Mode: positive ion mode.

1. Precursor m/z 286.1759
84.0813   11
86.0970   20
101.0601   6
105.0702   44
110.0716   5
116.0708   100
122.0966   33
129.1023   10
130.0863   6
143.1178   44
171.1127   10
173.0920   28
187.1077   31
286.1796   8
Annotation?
Ion C13H24N3O4+, likely [M+H]+ of C13H23N3O4; structure open. (p = 1.00). RT 106 s.
Annotated peaks: 286.1796 C13H24N3O4+ (precursor); 187.1077 C8H15N2O3+; 173.0920 C7H13N2O3+; 171.1127 C8H15N2O2+; 143.1178 C7H15N2O+; 130.0863 C6H12NO2+; 129.1023 C6H13N2O+; 122.0966 C8H12N+; 116.0708 C5H10NO2+; 110.0716 C5H8N3+; 105.0702 C8H9+; 101.0601 C5H9O2+; 86.0970 C5H12N+; 84.0813 C5H10N+

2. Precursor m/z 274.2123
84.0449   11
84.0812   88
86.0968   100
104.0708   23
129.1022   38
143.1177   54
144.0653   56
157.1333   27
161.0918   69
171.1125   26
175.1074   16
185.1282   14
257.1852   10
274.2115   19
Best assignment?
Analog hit: Lysyl-Isoleucine | CCC(C)C(NC(=O)C(N)CCCCN)C(=O)O | [M+H]+ | delta +14.0157 | +CH2. Ion C13H28N3O3+, neutral C13H27N3O3. Treat the relationship as a lead only. RT 106 s.
Annotated peaks: 274.2115 C13H28N3O3+ (precursor); 185.1282 C9H17N2O2+; 171.1125 C8H15N2O2+; 161.0918 C6H13N2O3+; 157.1333 C8H17N2O+; 144.0653 C6H10NO3+; 143.1177 C7H15N2O+; 129.1022 C6H13N2O+; 86.0968 C5H12N+; 84.0812 C5H10N+; 84.0449 C4H6NO+

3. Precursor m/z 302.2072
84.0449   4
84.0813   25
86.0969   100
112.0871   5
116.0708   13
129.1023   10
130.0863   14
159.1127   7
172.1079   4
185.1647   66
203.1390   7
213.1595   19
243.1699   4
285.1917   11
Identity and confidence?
Ion C14H28N3O4+, likely [M+H]+ of C14H27N3O4; structure open. Class: Polypeptides. (p = 0.96). RT 106 s.
Annotated peaks: 243.1699 C12H23N2O3+; 213.1595 C11H21N2O2+; 203.1390 C9H19N2O3+; 185.1647 C10H21N2O+; 172.1079 C7H14N3O2+; 159.1127 C7H15N2O2+; 130.0863 C6H12NO2+; 129.1023 C6H13N2O+; 116.0708 C5H10NO2+; 112.0871 C5H10N3+; 86.0969 C5H12N+; 84.0813 C5H10N+; 84.0449 C4H6NO+

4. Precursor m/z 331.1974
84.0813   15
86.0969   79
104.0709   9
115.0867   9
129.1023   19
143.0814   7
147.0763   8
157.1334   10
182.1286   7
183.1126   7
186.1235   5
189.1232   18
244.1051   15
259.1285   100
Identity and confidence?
Ion C14H27N4O5+, likely [M+H]+ of C14H26N4O5; structure open. (p = 0.96). RT 107 s.
Annotated peaks: 259.1285 C11H19N2O5+; 244.1051 C10H16N2O5+•; 189.1232 C8H17N2O3+; 186.1235 C8H16N3O2+; 183.1126 C9H15N2O2+; 182.1286 C9H16N3O+; 157.1334 C8H17N2O+; 147.0763 C5H11N2O3+; 143.0814 C6H11N2O2+; 129.1023 C6H13N2O+; 115.0867 C5H11N2O+; 104.0709 C4H10NO2+; 86.0969 C5H12N+; 84.0813 C5H10N+

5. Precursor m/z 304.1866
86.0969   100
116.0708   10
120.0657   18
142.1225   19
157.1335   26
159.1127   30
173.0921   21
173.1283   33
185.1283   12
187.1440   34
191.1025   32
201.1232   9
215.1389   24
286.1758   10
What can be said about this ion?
Ion C13H26N3O5+, likely [M+H]+ of C13H25N3O5; structure open. (p = 1.00). RT 107 s.
Annotated peaks: 286.1758 C13H24N3O4+; 215.1389 C10H19N2O3+; 201.1232 C9H17N2O3+; 191.1025 C7H15N2O4+; 187.1440 C9H19N2O2+; 185.1283 C9H17N2O2+; 173.1283 C8H17N2O2+; 173.0921 C7H13N2O3+; 159.1127 C7H15N2O2+; 157.1335 C8H17N2O+; 142.1225 C8H16NO+; 120.0657 C4H10NO3+; 116.0708 C5H10NO2+; 86.0969 C5H12N+

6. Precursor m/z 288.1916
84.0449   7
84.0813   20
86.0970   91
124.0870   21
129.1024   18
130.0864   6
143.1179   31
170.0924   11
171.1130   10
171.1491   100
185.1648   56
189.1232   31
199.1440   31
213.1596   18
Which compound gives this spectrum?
Ion C13H26N3O4+, likely [M+H]+ of C13H25N3O4; structure open. Class: Polypeptides. (p = 0.98). RT 108 s.
Annotated peaks: 213.1596 C11H21N2O2+; 199.1440 C10H19N2O2+; 189.1232 C8H17N2O3+; 185.1648 C10H21N2O+; 171.1491 C9H19N2O+; 171.1130 C8H15N2O2+; 170.0924 C7H12N3O2+; 143.1179 C7H15N2O+; 130.0864 C6H12NO2+; 129.1024 C6H13N2O+; 124.0870 C6H10N3+; 86.0970 C5H12N+; 84.0813 C5H10N+; 84.0449 C4H6NO+

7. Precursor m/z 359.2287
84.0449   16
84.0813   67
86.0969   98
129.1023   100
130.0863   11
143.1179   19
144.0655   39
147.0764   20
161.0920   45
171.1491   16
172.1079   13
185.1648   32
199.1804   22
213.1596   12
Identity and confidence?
Ion C16H31N4O5+, likely [M+H]+ of C16H30N4O5; structure open. (p = 0.96). RT 109 s.
Annotated peaks: 213.1596 C11H21N2O2+; 199.1804 C11H23N2O+; 185.1648 C10H21N2O+; 172.1079 C7H14N3O2+; 171.1491 C9H19N2O+; 161.0920 C6H13N2O3+; 147.0764 C5H11N2O3+; 144.0655 C6H10NO3+; 143.1179 C7H15N2O+; 130.0863 C6H12NO2+; 129.1023 C6H13N2O+; 86.0969 C5H12N+; 84.0813 C5H10N+; 84.0449 C4H6NO+

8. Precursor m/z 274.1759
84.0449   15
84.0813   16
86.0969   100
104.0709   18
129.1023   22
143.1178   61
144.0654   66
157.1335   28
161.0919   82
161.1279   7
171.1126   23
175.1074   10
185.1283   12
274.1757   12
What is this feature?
Ion C12H24N3O4+, likely [M+H]+ of C12H23N3O4; structure open. Class: Carboxylic acids and derivatives. (p = 0.94). RT 109 s.
Structure candidates for C12H23N3O4 [M+H]+, most likely first: COC(=O)C(CCC(N)=O)NC(=O)C(N)CC(C)C (in silico): 0.13; CCC(C)C(N)C(=O)NC(CCC(N)=O)C(=O)OC (in silico): 0.05; something else: 0.82
Annotated peaks: 274.1757 C12H24N3O4+ (precursor); 185.1283 C9H17N2O2+; 175.1074 C7H15N2O3+; 171.1126 C8H15N2O2+; 161.1279 C7H17N2O2+; 161.0919 C6H13N2O3+; 157.1335 C8H17N2O+; 144.0654 C6H10NO3+; 143.1178 C7H15N2O+; 129.1023 C6H13N2O+; 104.0709 C4H10NO2+; 86.0969 C5H12N+; 84.0813 C5H10N+; 84.0449 C4H6NO+

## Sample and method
Source given for the study: environmental samples
Instrument: Q Exactive
Method: IODA acquisition, positive mode
Material: seawater dissolved organic matter
Title: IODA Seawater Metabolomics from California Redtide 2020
Keywords: DOM, Redtide, California, IODA, DDA, LC-MS/MS
